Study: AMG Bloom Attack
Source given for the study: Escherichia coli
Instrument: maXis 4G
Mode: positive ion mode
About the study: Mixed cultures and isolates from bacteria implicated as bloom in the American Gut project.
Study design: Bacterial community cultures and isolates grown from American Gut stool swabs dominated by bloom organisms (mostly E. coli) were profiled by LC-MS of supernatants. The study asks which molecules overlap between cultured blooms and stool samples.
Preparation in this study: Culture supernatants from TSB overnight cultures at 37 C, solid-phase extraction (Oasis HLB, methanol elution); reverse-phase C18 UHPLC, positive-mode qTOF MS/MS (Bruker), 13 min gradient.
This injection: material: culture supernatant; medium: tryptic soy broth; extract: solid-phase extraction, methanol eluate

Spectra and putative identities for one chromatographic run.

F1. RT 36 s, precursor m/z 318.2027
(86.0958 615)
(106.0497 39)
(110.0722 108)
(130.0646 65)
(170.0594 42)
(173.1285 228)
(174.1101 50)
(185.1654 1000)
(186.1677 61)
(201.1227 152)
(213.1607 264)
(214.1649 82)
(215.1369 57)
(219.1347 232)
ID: Likely formula C14H27N3O5 ([M+H]+, ion C14H28N3O5+). Class: Polypeptides.
Possible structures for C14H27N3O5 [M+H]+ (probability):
  0.06 Val-Leu-Ser, CC(C)CC(NC(=O)C(N)C(C)C)C(=O)NC(CO)C(=O)O
  0.04 Val-Ile-Ser, CCC(C)C(NC(=O)C(N)C(C)C)C(=O)NC(CO)C(=O)O
  0.04 Leu-Val-Ser, CC(C)CC(N)C(=O)NC(C(=O)NC(CO)C(=O)O)C(C)C
  0.86 other
Assigned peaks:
  m/z 219.1347 C9H19N2O4+ loss of C5H9NO
  m/z 215.1369 C10H19N2O3+
  m/z 213.1607 C11H21N2O2+
  m/z 201.1227 C9H17N2O3+
  m/z 185.1654 C10H21N2O+
  m/z 173.1285 C8H17N2O2+
  m/z 170.0594 C11H8NO+
  m/z 130.0646 C9H8N+
  m/z 86.0958 C5H12N+

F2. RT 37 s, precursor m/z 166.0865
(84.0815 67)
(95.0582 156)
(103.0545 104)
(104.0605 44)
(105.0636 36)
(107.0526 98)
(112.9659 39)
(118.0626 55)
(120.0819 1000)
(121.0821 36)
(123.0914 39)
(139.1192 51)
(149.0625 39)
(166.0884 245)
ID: Ion formula C9H12NO2+; adduct and structure open. May be an in-source fragment.
Assigned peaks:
  m/z 120.0819 C8H10N+ loss of CH2O2
  m/z 103.0545 C8H7+ loss of CH5NO2
  m/z 84.0815 C5H10N+ loss of C4H2O2

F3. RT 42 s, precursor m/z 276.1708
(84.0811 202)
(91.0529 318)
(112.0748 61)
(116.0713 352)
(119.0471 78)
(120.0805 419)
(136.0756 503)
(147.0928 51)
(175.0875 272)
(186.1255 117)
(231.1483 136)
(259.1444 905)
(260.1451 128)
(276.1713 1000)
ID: Ion formula C15H22N3O2+; adduct and structure open. Class: Carboxylic acids and derivatives.
Possible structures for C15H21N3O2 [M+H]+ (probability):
  0.22 3-(4-aminobutyl)-6-benzylpiperazine-2,5-dione, NCCCCC1NC(=O)C(Cc2ccccc2)NC1=O
  0.06 CC(C)C1(C)N=C(C(N)Cc2ccc(O)cc2)NC1=O
  0.72 other
Assigned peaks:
  m/z 276.1713 C15H22N3O2+ (precursor)
  m/z 259.1444 C15H19N2O2+ loss of NH3
  m/z 231.1483 C14H19N2O+ loss of CH3NO
  m/z 186.1255 C13H16N+ loss of C2H6N2O2
  m/z 175.0875 C10H11N2O+
  m/z 147.0928 C9H11N2+
  m/z 136.0756 C8H10NO+
  m/z 120.0805 C8H10N+
  m/z 116.0713 C5H10NO2+
  m/z 112.0748 C6H10NO+
  m/z 91.0529 C7H7+
  m/z 84.0811 C5H10N+

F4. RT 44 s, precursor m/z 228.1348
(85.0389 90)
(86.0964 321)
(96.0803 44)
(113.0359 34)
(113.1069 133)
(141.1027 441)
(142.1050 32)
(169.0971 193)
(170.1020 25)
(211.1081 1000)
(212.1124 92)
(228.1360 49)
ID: Likely formula C10H17N3O3 ([M+H]+, ion C10H18N3O3+). Class: Carboxylic acids and derivatives.
Possible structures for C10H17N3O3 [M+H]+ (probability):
  0.39 Cordycedipeptide A, CCC(C)C1NC(=O)C(CC(N)=O)NC1=O
  0.20 CC(C)CC1NC(=O)C(CC(N)=O)NC1=O
  0.41 other
Assigned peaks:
  m/z 228.1360 C10H18N3O3+ (precursor)
  m/z 211.1081 C10H15N2O3+ loss of NH3
  m/z 169.0971 C8H13N2O2+ loss of C2H5NO
  m/z 141.1027 C7H13N2O+ loss of C3H5NO2
  m/z 113.1069 C6H13N2+
  m/z 96.0803 C6H10N+
  m/z 86.0964 C5H12N+
  m/z 85.0389 C3H5N2O+

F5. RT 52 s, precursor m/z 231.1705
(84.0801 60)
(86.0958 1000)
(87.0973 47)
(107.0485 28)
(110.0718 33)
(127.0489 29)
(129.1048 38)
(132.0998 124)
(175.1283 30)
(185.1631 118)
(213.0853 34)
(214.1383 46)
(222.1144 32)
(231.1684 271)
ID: Likely formula C11H22N2O3 ([M+H]+, ion C11H23N2O3+). Class: Carboxylic acids and derivatives.
Possible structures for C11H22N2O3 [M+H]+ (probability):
  0.30 CCCCNCC(=O)NC(C(=O)O)C(C)C
  0.12 Leucylvaline, CC(C)CC(N)C(=O)NC(C(=O)O)C(C)C
  0.07 H-Ile-Val-OH, CCC(C)C(N)C(=O)NC(C(=O)O)C(C)C
  0.04 Valylleucine, CC(C)CC(NC(=O)C(N)C(C)C)C(=O)O
  0.47 other
Assigned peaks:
  m/z 231.1684 C11H23N2O3+ (precursor)
  m/z 185.1631 C10H21N2O+ loss of CH2O2
  m/z 86.0958 C5H12N+
  m/z 84.0801 C5H10N+

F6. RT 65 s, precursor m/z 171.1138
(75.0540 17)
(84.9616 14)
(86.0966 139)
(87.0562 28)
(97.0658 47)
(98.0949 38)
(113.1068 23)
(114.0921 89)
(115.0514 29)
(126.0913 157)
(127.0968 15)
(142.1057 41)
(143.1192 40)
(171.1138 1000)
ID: Ion formula C8H15N2O2+; adduct and structure open. Class: Carboxylic acids and derivatives. May be an in-source fragment.
Assigned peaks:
  m/z 171.1138 C8H15N2O2+ (precursor)
  m/z 143.1192 C7H15N2O+ loss of CO
  m/z 126.0913 C7H12NO+ loss of CH3NO
  m/z 115.0514 C4H7N2O2+ loss of C4H8
  m/z 114.0921 C6H12NO+ loss of C2H3NO
  m/z 113.1068 C6H13N2+ loss of C2H2O2
  m/z 98.0949 C6H12N+ loss of C2H3NO2
  m/z 97.0658 C6H9O+ loss of C2H6N2O
  m/z 87.0562 C3H7N2O+ loss of C5H8O
  m/z 86.0966 C5H12N+ loss of C3H3NO2
  m/z 75.0540 C2H7N2O+ loss of C6H8O

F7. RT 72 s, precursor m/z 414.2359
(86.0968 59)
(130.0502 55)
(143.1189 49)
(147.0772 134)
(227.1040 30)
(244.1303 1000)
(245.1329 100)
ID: Likely formula C18H31N5O6 ([M+H]+, ion C18H32N5O6+). Class: Polypeptides.
Possible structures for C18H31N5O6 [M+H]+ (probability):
  0.11 CCC(C)C(NC(=O)CN)C(=O)N1CCCC1C(=O)NC(CCC(N)=O)C(=O)O (in silico)
  0.05 CC(C)CC(NC(=O)CN)C(=O)N1CCCC1C(=O)NC(CCC(N)=O)C(=O)O (in silico)
  0.84 other
Assigned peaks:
  m/z 147.0772 C5H11N2O3+
  m/z 143.1189 C7H15N2O+
  m/z 130.0502 C5H8NO3+
  m/z 86.0968 C5H12N+

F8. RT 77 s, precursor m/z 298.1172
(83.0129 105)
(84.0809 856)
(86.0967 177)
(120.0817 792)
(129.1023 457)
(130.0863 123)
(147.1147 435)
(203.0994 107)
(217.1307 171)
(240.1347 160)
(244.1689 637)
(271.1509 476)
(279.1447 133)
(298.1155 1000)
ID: Ion formula C14H17N3NaO3+; adduct and structure open. Class: Carboxylic acids and derivatives. Another ion of the same compound would help confirm this.
Assigned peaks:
  m/z 298.1155 C14H17N3NaO3+ (precursor)
  m/z 217.1307 C13H17N2O+ loss of CNNaO2
  m/z 130.0863 C6H12NO2+
  m/z 129.1023 C6H13N2O+
  m/z 120.0817 C8H10N+
  m/z 86.0967 C5H12N+
  m/z 84.0809 C5H10N+
  m/z 83.0129 C4H3O2+

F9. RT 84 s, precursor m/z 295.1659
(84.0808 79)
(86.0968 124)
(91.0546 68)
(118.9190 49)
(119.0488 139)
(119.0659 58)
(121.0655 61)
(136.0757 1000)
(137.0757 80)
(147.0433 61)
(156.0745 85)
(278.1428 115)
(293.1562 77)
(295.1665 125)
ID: Formula C15H22N2O4, ion [M+H]+. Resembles H-Tyr-Ile-OH (C(c1ccc(O)cc1)C(N)C(=O)NC(C(=O)O)C(C)CC) but not peak for peak; possibly an isomer. Could also be H-Tyr-Leu-OH (CC(C)CC(NC(=O)C(N)Cc1ccc(O)cc1)C(=O)O). (Organic acids and derivatives > Carboxylic acids and derivatives).
Assigned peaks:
  m/z 295.1665 C15H23N2O4+ (precursor)
  m/z 147.0433 C9H7O2+
  m/z 136.0757 C8H10NO+
  m/z 121.0655 C8H9O+
  m/z 119.0488 C8H7O+
  m/z 91.0546 C7H7+
  m/z 86.0968 C5H12N+

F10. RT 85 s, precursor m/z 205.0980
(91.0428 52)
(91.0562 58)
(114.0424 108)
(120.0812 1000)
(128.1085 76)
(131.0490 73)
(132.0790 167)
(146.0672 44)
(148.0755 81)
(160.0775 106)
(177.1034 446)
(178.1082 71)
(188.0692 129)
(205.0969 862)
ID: Ion formula C11H13N2O2+; adduct and structure open.
Assigned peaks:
  m/z 205.0969 C11H13N2O2+ (precursor)
  m/z 188.0692 C11H10NO2+ loss of NH3
  m/z 177.1034 C10H13N2O+ loss of CO
  m/z 148.0755 C9H10NO+ loss of C2H3NO
  m/z 132.0790 C9H10N+ loss of C2H3NO2
  m/z 131.0490 C9H7O+ loss of C2H6N2O
  m/z 120.0812 C8H10N+ loss of C3H3NO2

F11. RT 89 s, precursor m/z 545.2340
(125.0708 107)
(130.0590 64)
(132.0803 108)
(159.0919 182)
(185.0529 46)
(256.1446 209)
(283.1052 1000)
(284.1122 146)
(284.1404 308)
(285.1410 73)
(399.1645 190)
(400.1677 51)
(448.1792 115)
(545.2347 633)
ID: Likely formula C25H32N6O8 ([M+H]+, ion C25H33N6O8+). Class: Polypeptides.
Possible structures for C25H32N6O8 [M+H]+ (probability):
  0.21 NC(=O)CCC(NC(=O)C(CC(=O)O)NC(=O)C(Cc1c[nH]c2ccccc12)NC(=O)C1CCCN1)C(=O)O (in silico)
  0.79 other
Assigned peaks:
  m/z 545.2347 C25H33N6O8+ (precursor)
  m/z 448.1792 C20H26N5O7+ loss of C5H7NO
  m/z 256.1446 C15H18N3O+
  m/z 159.0919 C10H11N2+
  m/z 132.0803 C9H10N+
  m/z 125.0708 C6H9N2O+

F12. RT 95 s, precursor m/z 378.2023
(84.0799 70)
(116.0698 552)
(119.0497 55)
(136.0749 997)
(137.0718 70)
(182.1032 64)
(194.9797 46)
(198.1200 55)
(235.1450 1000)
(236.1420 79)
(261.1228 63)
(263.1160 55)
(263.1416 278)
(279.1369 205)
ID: Likely formula C19H27N3O5 ([M+H]+, ion C19H28N3O5+). Class: Carboxylic acids and derivatives.
Possible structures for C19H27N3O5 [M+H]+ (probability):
  0.14 Tyr-Val-Pro, CC(C)C(NC(=O)C(N)Cc1ccc(O)cc1)C(=O)N1CCCC1C(=O)O
  0.07 Val-Tyr-Pro, CC(C)C(N)C(=O)NC(Cc1ccc(O)cc1)C(=O)N1CCCC1C(=O)O
  0.79 other
Assigned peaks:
  m/z 263.1160 C17H15N2O+
  m/z 261.1228 C14H17N2O3+
  m/z 236.1420 C17H18N+
  m/z 235.1450 C13H19N2O2+
  m/z 182.1032 C6H16NO5+
  m/z 137.0718 C7H9N2O+
  m/z 136.0749 C8H10NO+
  m/z 119.0497 C8H7O+
  m/z 116.0698 C5H10NO2+
  m/z 84.0799 C5H10N+

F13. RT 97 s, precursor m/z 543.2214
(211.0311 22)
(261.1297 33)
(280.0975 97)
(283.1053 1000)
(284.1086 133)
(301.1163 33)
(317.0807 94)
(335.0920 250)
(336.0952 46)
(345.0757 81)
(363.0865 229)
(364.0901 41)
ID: Ion formula C28H32N4NaO6+; adduct and structure open. Class: Carboxylic acids and derivatives.
Assigned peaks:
  m/z 280.0975 C17H14NO3+

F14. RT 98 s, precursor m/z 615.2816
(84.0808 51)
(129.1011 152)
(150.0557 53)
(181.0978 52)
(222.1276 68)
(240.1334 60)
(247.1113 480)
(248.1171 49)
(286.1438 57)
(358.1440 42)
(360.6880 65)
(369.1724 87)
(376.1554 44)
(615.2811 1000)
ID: Likely formula C26H42N6O9S ([M+H]+, ion C26H43N6O9S+). Class: Polypeptides.
Possible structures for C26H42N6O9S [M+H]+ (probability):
  0.23 CSCCC(NC(=O)C1CCCN1C(=O)C(CCC(=O)O)NC(=O)C(CCCCN)NC(=O)C1CCC(=O)N1)C(=O)O (in silico)
  0.77 other
Assigned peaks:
  m/z 615.2811 C26H43N6O9S+ (precursor)
  m/z 240.1334 C11H18N3O3+
  m/z 181.0978 C9H13N2O2+
  m/z 150.0557 C8H8NO2+
  m/z 129.1011 C6H13N2O+
  m/z 84.0808 C5H10N+

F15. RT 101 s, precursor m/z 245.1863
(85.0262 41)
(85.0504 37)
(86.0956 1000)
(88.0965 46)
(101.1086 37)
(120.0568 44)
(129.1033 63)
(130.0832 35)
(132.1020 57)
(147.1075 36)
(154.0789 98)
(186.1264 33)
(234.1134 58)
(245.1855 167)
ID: Likely formula C12H24N2O3 ([M+H]+, ion C12H25N2O3+). Class: Carboxylic acids and derivatives.
Possible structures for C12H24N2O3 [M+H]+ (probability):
  0.12 Leucylleucine, CC(C)CC(N)C(=O)NC(CC(C)C)C(=O)O
  0.08 H-Leu-Ile-OH, CCC(C)C(NC(=O)C(N)CC(C)C)C(=O)O
  0.05 H-Ile-Leu-OH, CCC(C)C(N)C(=O)NC(CC(C)C)C(=O)O
  0.75 other
Assigned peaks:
  m/z 245.1855 C12H25N2O3+ (precursor)
  m/z 132.1020 C6H14NO2+
  m/z 129.1033 C6H13N2O+
  m/z 86.0956 C5H12N+

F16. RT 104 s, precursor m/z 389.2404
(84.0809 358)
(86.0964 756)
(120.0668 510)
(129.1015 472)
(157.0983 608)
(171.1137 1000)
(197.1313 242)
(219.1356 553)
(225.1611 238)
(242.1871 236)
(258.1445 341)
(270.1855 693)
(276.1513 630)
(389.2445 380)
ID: Likely formula C17H32N4O6 ([M+H]+, ion C17H33N4O6+). Class: Polypeptides.
Assigned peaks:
  m/z 258.1445 C11H20N3O4+
  m/z 225.1611 C12H21N2O2+
  m/z 197.1313 C15H17+
  m/z 171.1137 C8H15N2O2+
  m/z 157.0983 C7H13N2O2+
  m/z 129.1015 C6H13N2O+
  m/z 120.0668 C4H10NO3+
  m/z 86.0964 C5H12N+
  m/z 84.0809 C5H10N+

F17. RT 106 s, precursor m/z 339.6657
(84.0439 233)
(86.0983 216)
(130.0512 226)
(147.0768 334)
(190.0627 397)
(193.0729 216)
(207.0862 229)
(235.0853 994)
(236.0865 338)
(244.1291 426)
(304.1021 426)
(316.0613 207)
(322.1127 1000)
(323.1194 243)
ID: Unknown.

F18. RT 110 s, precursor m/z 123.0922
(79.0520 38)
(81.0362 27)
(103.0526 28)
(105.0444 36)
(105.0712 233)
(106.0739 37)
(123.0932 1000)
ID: No confident match or formula.

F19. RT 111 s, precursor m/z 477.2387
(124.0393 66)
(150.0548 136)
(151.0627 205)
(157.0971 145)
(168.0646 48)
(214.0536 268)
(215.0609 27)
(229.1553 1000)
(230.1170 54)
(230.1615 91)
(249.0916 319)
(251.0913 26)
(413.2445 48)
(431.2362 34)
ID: Likely formula C20H36N4O7S ([M+H]+, ion C20H37N4O7S+). Class: Polypeptides.
Possible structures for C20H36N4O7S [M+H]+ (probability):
  0.08 CCC(C)C(NC(=O)C1CCCN1C(=O)C(CCS(C)=O)NC(=O)C(N)C(C)O)C(=O)O (in silico)
  0.03 CC(C)CC(NC(=O)C1CCCN1C(=O)C(CCS(C)=O)NC(=O)C(N)C(C)O)C(=O)O (in silico)
  0.89 other
Assigned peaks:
  m/z 230.1170 C14H16NO2+
  m/z 229.1553 C11H21N2O3+
  m/z 214.0536 C9H12NO3S+
  m/z 168.0646 C8H10NO3+
  m/z 157.0971 C7H13N2O2+
  m/z 150.0548 C8H8NO2+
  m/z 124.0393 C6H6NO2+

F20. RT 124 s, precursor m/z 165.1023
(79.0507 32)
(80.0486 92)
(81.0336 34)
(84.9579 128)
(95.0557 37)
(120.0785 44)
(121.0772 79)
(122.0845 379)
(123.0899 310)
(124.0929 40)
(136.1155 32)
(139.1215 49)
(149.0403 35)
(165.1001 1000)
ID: Likely formula C9H12N2O ([M+H]+, ion C9H13N2O+). Class: Diazines.
Assigned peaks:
  m/z 165.1001 C9H13N2O+ (precursor)
  m/z 123.0899 C7H11N2+ loss of C2H2O
  m/z 121.0772 C7H9N2+ loss of C2H4O
  m/z 81.0336 C5H5O+ loss of C4H8N2
  m/z 80.0486 C5H6N+ loss of C4H7NO

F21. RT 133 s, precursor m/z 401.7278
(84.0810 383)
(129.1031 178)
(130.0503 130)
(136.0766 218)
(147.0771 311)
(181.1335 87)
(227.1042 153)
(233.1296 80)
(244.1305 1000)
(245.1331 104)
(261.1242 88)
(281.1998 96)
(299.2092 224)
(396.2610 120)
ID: No annotation.

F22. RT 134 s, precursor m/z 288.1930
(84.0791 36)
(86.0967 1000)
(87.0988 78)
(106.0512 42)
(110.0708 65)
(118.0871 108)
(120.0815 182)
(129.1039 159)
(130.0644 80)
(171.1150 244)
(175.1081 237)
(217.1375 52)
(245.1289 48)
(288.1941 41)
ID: Likely formula C13H25N3O4 ([M+H]+, ion C13H26N3O4+). Class: Polypeptides.
Possible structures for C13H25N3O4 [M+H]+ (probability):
  0.28 Leu-Gly-Val, CC(C)CC(N)C(=O)NCC(=O)NC(C(=O)O)C(C)C
  0.17 Ile-Gly-Val, CCC(C)C(N)C(=O)NCC(=O)NC(C(=O)O)C(C)C
  0.55 other
Assigned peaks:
  m/z 288.1941 C13H26N3O4+ (precursor)
  m/z 175.1081 C7H15N2O3+
  m/z 130.0644 C9H8N+
  m/z 120.0815 C8H10N+
  m/z 118.0871 C5H12NO2+
  m/z 110.0708 C5H8N3+
  m/z 106.0512 C3H8NO3+
  m/z 86.0967 C5H12N+

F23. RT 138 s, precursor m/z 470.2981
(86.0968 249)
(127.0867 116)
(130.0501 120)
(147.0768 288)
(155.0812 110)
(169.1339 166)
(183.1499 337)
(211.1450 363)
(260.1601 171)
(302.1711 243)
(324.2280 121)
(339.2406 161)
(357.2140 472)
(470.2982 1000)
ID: Likely formula C22H39N5O6 ([M+H]+, ion C22H40N5O6+). Class: Polypeptides.
Assigned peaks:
  m/z 470.2982 C22H40N5O6+ (precursor)
  m/z 324.2280 C17H30N3O3+
  m/z 302.1711 C13H24N3O5+
  m/z 260.1601 C11H22N3O4+
  m/z 211.1450 C11H19N2O2+
  m/z 183.1499 C10H19N2O+
  m/z 169.1339 C9H17N2O+
  m/z 155.0812 C7H11N2O2+
  m/z 147.0768 C5H11N2O3+
  m/z 130.0501 C5H8NO3+
  m/z 127.0867 C6H11N2O+
  m/z 86.0968 C5H12N+

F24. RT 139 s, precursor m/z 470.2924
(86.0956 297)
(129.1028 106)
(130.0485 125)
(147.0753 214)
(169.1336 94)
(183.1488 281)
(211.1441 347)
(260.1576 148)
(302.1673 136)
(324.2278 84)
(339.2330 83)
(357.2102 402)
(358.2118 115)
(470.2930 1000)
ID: Likely formula C22H39N5O6 ([M+H]+, ion C22H40N5O6+). Class: Polypeptides.
Assigned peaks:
  m/z 470.2930 C22H40N5O6+ (precursor)
  m/z 357.2102 C16H29N4O5+
  m/z 324.2278 C17H30N3O3+
  m/z 302.1673 C13H24N3O5+
  m/z 260.1576 C11H22N3O4+
  m/z 211.1441 C11H19N2O2+
  m/z 183.1488 C10H19N2O+
  m/z 169.1336 C9H17N2O+
  m/z 147.0753 C5H11N2O3+
  m/z 130.0485 C5H8NO3+
  m/z 129.1028 C6H13N2O+
  m/z 86.0956 C5H12N+
